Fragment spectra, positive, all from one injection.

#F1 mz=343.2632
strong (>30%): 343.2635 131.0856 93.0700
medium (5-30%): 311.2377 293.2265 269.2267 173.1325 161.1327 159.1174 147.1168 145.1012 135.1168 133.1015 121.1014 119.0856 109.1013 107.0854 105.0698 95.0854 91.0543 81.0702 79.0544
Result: Main product ions: 131.0856 C10H11+, 93.0700 C7H9+. Ion formula C23H35O2+; adduct and structure open. Observed at 669 s.

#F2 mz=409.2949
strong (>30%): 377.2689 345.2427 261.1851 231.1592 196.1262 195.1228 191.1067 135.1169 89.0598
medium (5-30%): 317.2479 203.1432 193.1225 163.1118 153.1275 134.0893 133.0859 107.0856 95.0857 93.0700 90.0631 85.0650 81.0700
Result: Assigned ions: 345.2427 C22H33O3+, 261.1851 C17H25O2+. Ion C24H41O5+, likely [M+H]+ of C24H40O5; structure open. Observed at 663 s.

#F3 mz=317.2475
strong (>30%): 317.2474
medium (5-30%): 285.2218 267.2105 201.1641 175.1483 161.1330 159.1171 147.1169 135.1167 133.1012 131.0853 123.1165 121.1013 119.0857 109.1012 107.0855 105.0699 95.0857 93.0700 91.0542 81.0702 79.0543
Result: Ion formula C21H33O2+; adduct and structure open. Observed at 665 s.

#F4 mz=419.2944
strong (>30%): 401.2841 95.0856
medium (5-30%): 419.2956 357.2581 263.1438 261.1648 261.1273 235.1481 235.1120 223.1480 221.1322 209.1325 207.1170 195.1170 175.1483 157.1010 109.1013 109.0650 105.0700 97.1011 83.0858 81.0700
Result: Fragments: 401.2841 C29H37O+, 235.1120 C17H15O+, 109.1013 C8H13+, 105.0700 C8H9+, 95.0856 C7H11+, 81.0700 C6H9+. Ion formula C29H39O2+; adduct and structure open. Observed at 672 s.

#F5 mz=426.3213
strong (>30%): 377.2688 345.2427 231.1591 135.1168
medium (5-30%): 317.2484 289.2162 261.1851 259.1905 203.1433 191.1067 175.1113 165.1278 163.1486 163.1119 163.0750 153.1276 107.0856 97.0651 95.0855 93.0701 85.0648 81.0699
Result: Ion C24H44NO5+, likely [M+NH4]+ of C24H40O5; structure open. Observed at 664 s.

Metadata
Source given for the study: Ocean Environmental Samples
Acquired on: Q Exactive
Study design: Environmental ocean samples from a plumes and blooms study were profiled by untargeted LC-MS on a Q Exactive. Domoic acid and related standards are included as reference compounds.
Method: Q Exactive LC-MS
Title: 220420 PlumesBlooms EnvMetabOrbi
